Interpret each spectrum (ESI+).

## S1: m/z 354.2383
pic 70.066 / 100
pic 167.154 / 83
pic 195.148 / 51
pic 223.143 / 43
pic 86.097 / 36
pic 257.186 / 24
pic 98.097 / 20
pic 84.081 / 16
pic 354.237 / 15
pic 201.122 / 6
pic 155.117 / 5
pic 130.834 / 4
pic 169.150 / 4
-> Ion C18H32N3O4+, likely [M+H]+ of C18H31N3O4; structure open. Class: Carboxylic acids and derivatives. Observed at 1271 s.
Annotated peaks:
  70.066 C4H8N+
  84.081 C5H10N+
  86.097 C5H12N+
  98.097 C6H12N+
  155.117 C8H15N2O+
  167.154 C10H19N2+
  195.148 C11H19N2O+
  201.122 C9H17N2O3+
  223.143 C12H19N2O2+
  257.186 C13H25N2O3+ loss of C5H7NO
  354.237 C18H32N3O4+ precursor

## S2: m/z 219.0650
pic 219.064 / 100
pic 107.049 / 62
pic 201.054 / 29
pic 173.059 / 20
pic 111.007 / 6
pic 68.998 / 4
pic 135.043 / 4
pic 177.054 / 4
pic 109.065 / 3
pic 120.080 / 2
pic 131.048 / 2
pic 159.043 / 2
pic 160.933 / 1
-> Ion C12H11O4+, likely [M+H]+ of C12H10O4; structure open. Observed at 1318 s.
Annotated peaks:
  68.998 C3HO2+
  107.049 C7H7O+
  111.007 C5H3O3+
  135.043 C8H7O2+ loss of C4H4O2
  173.059 C11H9O2+ loss of CH2O2
  177.054 C10H9O3+ loss of C2H2O
  201.054 C12H9O3+ loss of H2O
  219.064 C12H11O4+ precursor

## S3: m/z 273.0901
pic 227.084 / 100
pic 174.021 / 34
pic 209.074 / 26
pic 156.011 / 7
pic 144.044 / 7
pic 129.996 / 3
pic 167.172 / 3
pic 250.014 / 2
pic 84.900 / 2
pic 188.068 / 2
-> Ion C11H17N2O4S+, likely [M+H]+ of C11H16N2O4S; structure open. Class: Carboxylic acids and derivatives. Observed at 1327 s.
Possible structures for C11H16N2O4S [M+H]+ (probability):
  CC(O)c1nc(C(=O)NC(C(=O)O)C(C)C)cs1 (in silico), p=0.15
  COCc1nc(C(=O)NC(C(=O)O)C(C)C)cs1, p=0.04
  something else, p=0.81
Annotated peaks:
  144.044 C9H6NO+
  156.011 C6H6NO2S+
  174.021 C6H8NO3S+ loss of C5H9NO
  209.074 C10H13N2OS+ loss of CH2O2 + H2O
  227.084 C10H15N2O2S+ loss of CH2O2

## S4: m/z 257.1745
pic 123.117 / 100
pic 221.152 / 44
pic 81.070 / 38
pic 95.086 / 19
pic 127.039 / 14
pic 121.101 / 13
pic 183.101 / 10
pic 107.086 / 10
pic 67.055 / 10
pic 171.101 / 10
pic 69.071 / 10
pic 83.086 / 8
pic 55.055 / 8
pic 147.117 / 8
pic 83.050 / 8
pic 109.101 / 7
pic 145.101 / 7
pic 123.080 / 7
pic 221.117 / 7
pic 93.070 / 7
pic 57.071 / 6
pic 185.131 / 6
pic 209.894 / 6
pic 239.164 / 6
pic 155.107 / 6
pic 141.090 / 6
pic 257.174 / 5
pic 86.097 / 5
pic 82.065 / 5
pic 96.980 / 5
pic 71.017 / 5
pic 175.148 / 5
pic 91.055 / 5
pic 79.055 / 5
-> Ion C14H25O4+, likely [M+H]+ of C14H24O4; structure open. Observed at 1246 s.
Annotated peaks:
  55.055 C4H7+
  57.071 C4H9+
  67.055 C5H7+
  69.071 C5H9+
  79.055 C6H7+
  81.070 C6H9+
  83.050 C5H7O+
  83.086 C6H11+
  91.055 C7H7+
  93.070 C7H9+
  95.086 C7H11+
  107.086 C8H11+
  109.101 C8H13+
  121.101 C9H13+
  123.080 C8H11O+
  123.117 C9H15+
  127.039 C6H7O3+
  141.090 C8H13O2+
  145.101 C11H13+
  147.117 C11H15+
  155.107 C9H15O2+
  171.101 C9H15O3+ loss of C5H10O
  175.148 C13H19+ loss of CH6O4
  183.101 C10H15O3+ loss of C4H10O
  185.131 C14H17+ loss of H8O4
  221.152 C14H21O2+ loss of 2 H2O
  239.164 C14H23O3+ loss of H2O
  257.174 C14H25O4+ precursor

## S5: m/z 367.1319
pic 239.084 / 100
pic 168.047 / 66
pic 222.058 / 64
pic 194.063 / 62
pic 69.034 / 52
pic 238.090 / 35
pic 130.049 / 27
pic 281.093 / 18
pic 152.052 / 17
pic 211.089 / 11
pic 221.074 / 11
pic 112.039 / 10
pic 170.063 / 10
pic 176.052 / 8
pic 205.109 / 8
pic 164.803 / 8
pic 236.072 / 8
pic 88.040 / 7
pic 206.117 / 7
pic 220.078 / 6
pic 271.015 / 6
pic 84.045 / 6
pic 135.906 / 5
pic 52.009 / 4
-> Ion C17H23N2O5S+, likely [M+H]+ of C17H22N2O5S; structure open. Class: Carboxylic acids and derivatives. Observed at 1253 s.
Annotated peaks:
  69.034 C4H5O+
  84.045 C4H6NO+
  88.040 C3H6NO2+
  112.039 C5H6NO2+
  130.049 C5H8NO3+
  152.052 C8H10NS+
  168.047 C8H10NOS+
  170.063 C8H12NOS+
  176.052 C10H10NS+
  194.063 C10H12NOS+
  206.117 C12H16NO2+
  211.089 C10H15N2OS+
  220.078 C12H14NOS+
  221.074 C11H13N2OS+
  222.058 C11H12NO2S+
  236.072 C12H14NO2S+
  238.090 C12H16NO2S+
  239.084 C11H15N2O2S+
  281.093 C13H17N2O3S+ loss of C4H6O2

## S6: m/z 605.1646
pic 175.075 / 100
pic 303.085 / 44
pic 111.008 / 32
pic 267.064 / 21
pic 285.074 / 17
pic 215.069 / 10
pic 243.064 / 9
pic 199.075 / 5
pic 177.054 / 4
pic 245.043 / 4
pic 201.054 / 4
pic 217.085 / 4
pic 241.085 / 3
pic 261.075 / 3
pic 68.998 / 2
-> Ion formula C32H29O12+; adduct and structure open. Observed at 1232 s.
Possible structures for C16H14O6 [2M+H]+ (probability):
  EM18, CC1(O)CC(=O)c2c(O)cccc2C1c1cc(=O)cc(O)o1, p=0.30
  CC1(O)CC(=O)c2c(Cc3cc(O)cc(=O)o3)cccc2O1, p=0.24
  Mutactin, Cc1cc(O)c2c(c1-c1cc(O)cc(=O)o1)CC(O)CC2=O, p=0.05
  something else, p=0.41
Annotated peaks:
  111.008 C5H3O3+
  175.075 C11H11O2+
  199.075 C13H11O2+
  215.069 C13H11O3+
  243.064 C14H11O4+
  267.064 C16H11O4+
  285.074 C16H13O5+
  303.085 C16H15O6+

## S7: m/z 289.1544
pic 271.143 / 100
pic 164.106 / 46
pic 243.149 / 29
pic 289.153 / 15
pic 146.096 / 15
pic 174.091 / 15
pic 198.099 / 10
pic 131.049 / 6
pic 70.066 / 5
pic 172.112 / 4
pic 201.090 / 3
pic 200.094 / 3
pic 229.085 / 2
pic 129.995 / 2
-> Ion C16H21N2O3+, likely [M+H]+ of C16H20N2O3; structure open. Class: Carboxylic acids and derivatives. Observed at 1279 s.
Possible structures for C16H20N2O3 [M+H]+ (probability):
  O=C1C(Cc2ccccc2)N(CCO)C(=O)C2CCCN12 (in silico), p=0.17
  something else, p=0.83
Annotated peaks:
  70.066 C4H8N+
  131.049 C9H7O+
  146.096 C10H12N+
  164.106 C10H14NO+
  172.112 C12H14N+
  174.091 C11H12NO+
  243.149 C15H19N2O+ loss of CH2O2
  271.143 C16H19N2O2+ loss of H2O
  289.153 C16H21N2O3+ precursor

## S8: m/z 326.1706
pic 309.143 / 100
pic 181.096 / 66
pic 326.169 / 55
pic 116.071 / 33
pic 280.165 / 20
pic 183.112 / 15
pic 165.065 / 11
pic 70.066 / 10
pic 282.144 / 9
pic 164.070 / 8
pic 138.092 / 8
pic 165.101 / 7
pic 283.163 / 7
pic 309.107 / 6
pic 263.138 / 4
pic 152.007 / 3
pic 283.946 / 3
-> Ion C15H24N3O5+, likely [M+H]+ of C15H23N3O5; structure open. Observed at 1326 s.
Annotated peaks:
  70.066 C4H8N+
  116.071 C5H10NO2+
  138.092 C8H12NO+
  164.070 C9H10NO2+
  165.065 C8H9N2O2+
  165.101 C9H13N2O+
  181.096 C9H13N2O2+
  183.112 C9H15N2O2+
  263.138 C14H19N2O3+ loss of CH5NO2
  280.165 C14H22N3O3+ loss of CH2O2
  282.144 C13H20N3O4+ loss of C2H4O
  283.163 C14H23N2O4+ loss of HNCO
  309.143 C15H21N2O5+ loss of NH3
  326.169 C15H24N3O5+ precursor

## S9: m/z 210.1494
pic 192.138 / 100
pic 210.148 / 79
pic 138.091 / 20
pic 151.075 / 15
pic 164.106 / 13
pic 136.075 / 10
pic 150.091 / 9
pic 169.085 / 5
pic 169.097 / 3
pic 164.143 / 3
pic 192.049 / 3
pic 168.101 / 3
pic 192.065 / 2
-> Ion C12H20NO2+, likely [M+H]+ of C12H19NO2; structure open. Observed at 1275 s.
Annotated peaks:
  136.075 C8H10NO+ loss of C4H10O
  138.091 C8H12NO+ loss of C4H8O
  150.091 C9H12NO+ loss of C3H8O
  151.075 C9H11O2+ loss of C3H9N
  164.106 C10H14NO+ loss of C2H6O
  192.138 C12H18NO+ loss of H2O
  210.148 C12H20NO2+ precursor

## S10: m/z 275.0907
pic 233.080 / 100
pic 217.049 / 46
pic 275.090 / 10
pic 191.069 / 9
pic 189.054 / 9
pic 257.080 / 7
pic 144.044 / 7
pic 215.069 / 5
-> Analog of Genoketide A1 (CC(=O)Cc1cc2cccc(O)c2c(O)c1C(C)=O); mass difference +15.9949, +O. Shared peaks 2, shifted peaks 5. Ion C15H15O5+, neutral C15H14O5. Suggests an extra oxygen (hydroxylated or oxidized form). The link is tentative. Observed at 1310 s.
Annotated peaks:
  189.054 C11H9O3+ loss of C4H6O2
  191.069 C11H11O3+ loss of C4H4O2
  215.069 C13H11O3+ loss of C2H4O2
  217.049 C12H9O4+ loss of C3H6O
  233.080 C13H13O4+ loss of C2H2O
  257.080 C15H13O4+ loss of H2O
  275.090 C15H15O5+ precursor

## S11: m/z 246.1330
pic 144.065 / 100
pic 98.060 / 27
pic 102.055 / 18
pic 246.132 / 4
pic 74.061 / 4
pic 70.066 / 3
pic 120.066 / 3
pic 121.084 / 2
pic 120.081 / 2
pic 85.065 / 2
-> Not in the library, but it fragments like aminoadipic-acid-C7:0 (CCCCCCC(=O)NC(CCCC(=O)O)C(=O)O) offset by -28.0313 = -C2H4. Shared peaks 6, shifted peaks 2. Likely C11H19NO5, observed as [M+H]+. The scaffold is a hypothesis. Observed at 1315 s.
Annotated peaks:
  70.066 C4H8N+
  85.065 C5H9O+
  98.060 C5H8NO+
  144.065 C6H10NO3+
  246.132 C11H20NO5+ precursor

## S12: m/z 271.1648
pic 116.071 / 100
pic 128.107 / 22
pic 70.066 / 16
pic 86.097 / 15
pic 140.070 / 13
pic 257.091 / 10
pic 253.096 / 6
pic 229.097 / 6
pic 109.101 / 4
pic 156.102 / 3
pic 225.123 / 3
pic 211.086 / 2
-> Ion C13H23N2O4+, likely [M+H]+ of C13H22N2O4; structure open. Class: Carboxylic acids and derivatives. Observed at 1266 s.
Possible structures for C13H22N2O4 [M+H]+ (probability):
  CC(=O)NC(CC(C)C)C(=O)N1CCCC1C(=O)O, p=0.10
  CCC(C)C(NC(C)=O)C(=O)N1CCCC1C(=O)O (in silico), p=0.07
  something else, p=0.83
Annotated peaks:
  70.066 C4H8N+
  86.097 C5H12N+
  116.071 C5H10NO2+
  128.107 C7H14NO+
  140.070 C7H10NO2+

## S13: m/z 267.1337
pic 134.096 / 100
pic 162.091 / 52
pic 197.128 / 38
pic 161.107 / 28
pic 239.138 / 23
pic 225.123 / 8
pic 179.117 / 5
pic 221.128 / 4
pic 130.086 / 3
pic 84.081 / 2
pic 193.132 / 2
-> Ion C13H19N2O4+, likely [M+H]+ of C13H18N2O4; structure open. Class: Carboxylic acids and derivatives. Observed at 1255 s.
Possible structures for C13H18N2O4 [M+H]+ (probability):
  CC(=O)NC(CCCCn1cccc1C=O)C(=O)O (in silico), p=0.19
  something else, p=0.81
Annotated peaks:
  134.096 C9H12N+
  161.107 C10H13N2+
  162.091 C10H12NO+
  179.117 C10H15N2O+ loss of C3H4O3
  197.128 C10H17N2O2+ loss of C3H2O2
  225.123 C11H17N2O3+ loss of C2H2O
  239.138 C12H19N2O3+ loss of CO

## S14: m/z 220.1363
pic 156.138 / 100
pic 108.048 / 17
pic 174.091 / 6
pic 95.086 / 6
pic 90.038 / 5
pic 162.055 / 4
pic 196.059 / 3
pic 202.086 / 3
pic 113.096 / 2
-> Ion C10H22NO2S+, likely [M+H]+ of C10H21NO2S; structure open. Observed at 1320 s.
Annotated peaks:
  90.038 C3H8NS+
  95.086 C7H11+
  108.048 C3H10NOS+
  156.138 C9H18NO+ loss of CH4OS

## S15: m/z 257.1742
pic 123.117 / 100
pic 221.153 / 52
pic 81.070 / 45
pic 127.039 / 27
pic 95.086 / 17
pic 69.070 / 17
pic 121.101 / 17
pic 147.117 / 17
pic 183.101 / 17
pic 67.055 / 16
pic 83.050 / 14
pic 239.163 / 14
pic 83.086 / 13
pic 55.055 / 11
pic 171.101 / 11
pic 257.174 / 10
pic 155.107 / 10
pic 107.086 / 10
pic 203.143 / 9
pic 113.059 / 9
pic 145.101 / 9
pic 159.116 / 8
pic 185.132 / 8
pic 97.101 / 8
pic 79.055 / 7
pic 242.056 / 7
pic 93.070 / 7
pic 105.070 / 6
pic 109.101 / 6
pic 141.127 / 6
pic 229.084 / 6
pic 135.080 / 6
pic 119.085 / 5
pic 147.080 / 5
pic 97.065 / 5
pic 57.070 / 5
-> Ion C14H25O4+, likely [M+H]+ of C14H24O4; structure open. Observed at 1313 s.
Annotated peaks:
  55.055 C4H7+
  57.070 C4H9+
  67.055 C5H7+
  69.070 C5H9+
  79.055 C6H7+
  81.070 C6H9+
  83.050 C5H7O+
  83.086 C6H11+
  93.070 C7H9+
  95.086 C7H11+
  97.065 C6H9O+
  97.101 C7H13+
  105.070 C8H9+
  107.086 C8H11+
  109.101 C8H13+
  113.059 C6H9O2+
  119.085 C9H11+
  121.101 C9H13+
  123.117 C9H15+
  127.039 C6H7O3+
  135.080 C9H11O+
  141.127 C9H17O+
  145.101 C11H13+
  147.117 C11H15+
  155.107 C9H15O2+
  159.116 C12H15+ loss of C2H10O4
  171.101 C9H15O3+ loss of C5H10O
  183.101 C10H15O3+ loss of C4H10O
  185.132 C14H17+ loss of H8O4
  203.143 C14H19O+ loss of 3 H2O
  221.153 C14H21O2+ loss of 2 H2O
  239.163 C14H23O3+ loss of H2O
  257.174 C14H25O4+ precursor

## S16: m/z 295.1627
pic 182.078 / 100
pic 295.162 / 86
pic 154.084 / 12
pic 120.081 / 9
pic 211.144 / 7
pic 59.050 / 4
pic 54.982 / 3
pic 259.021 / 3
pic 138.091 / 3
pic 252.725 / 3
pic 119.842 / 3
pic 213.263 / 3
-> Ion C13H24N2NaO4+, likely [M+Na]+ of C13H24N2O4; structure open. Class: Carboxylic acids and derivatives. Observed at 1222 s.
Annotated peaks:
  120.081 C8H10N+
  154.084 C6H13NNaO2+
  182.078 C7H13NNaO3+
  211.144 C11H19N2O2+ loss of C2H5NaO2
  295.162 C13H24N2NaO4+ precursor

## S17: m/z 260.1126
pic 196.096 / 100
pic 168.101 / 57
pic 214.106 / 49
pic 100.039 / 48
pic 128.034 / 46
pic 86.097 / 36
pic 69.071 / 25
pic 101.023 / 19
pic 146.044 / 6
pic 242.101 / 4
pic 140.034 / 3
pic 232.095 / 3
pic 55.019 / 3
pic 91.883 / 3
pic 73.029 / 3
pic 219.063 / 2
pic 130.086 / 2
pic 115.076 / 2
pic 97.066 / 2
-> Ion C11H18NO6+, likely [M+H]+ of C11H17NO6; structure open. Class: Carboxylic acids and derivatives. Observed at 1251 s.
Possible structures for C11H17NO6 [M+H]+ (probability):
  CCC(C)C(NC(=O)C(=O)CCC(=O)O)C(=O)O (in silico), p=0.19
  something else, p=0.81
Annotated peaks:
  69.071 C5H9+
  86.097 C5H12N+
  100.039 C4H6NO2+
  101.023 C4H5O3+
  128.034 C5H6NO3+
  146.044 C5H8NO4+
  168.101 C9H14NO2+ loss of C2H4O4
  196.096 C10H14NO3+ loss of CH2O2 + H2O
  214.106 C10H16NO4+ loss of CH2O2
  242.101 C11H16NO5+ loss of H2O

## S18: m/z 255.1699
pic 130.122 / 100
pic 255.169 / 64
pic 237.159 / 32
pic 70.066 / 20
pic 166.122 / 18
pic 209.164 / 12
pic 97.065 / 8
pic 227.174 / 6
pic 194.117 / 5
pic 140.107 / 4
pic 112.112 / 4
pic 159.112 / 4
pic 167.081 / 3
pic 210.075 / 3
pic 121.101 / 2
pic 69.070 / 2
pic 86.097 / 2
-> Ion C13H23N2O3+, likely [M+H]+ of C13H22N2O3; structure open. Class: Carboxylic acids and derivatives. Observed at 1230 s.
Annotated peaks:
  70.066 C4H8N+
  97.065 C6H9O+
  130.122 C7H16NO+
  140.107 C8H14NO+
  166.122 C10H16NO+ loss of C3H7NO2
  194.117 C11H16NO2+ loss of C2H7NO
  209.164 C12H21N2O+ loss of CH2O2
  227.174 C12H23N2O2+ loss of CO
  237.159 C13H21N2O2+ loss of H2O
  255.169 C13H23N2O3+ precursor

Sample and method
Sample origin: Streptomyces coelicolor
MS platform: Diones UltiMate 3000
Preparation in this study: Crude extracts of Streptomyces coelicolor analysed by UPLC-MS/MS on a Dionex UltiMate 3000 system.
Title: Streptomyces data August 2019
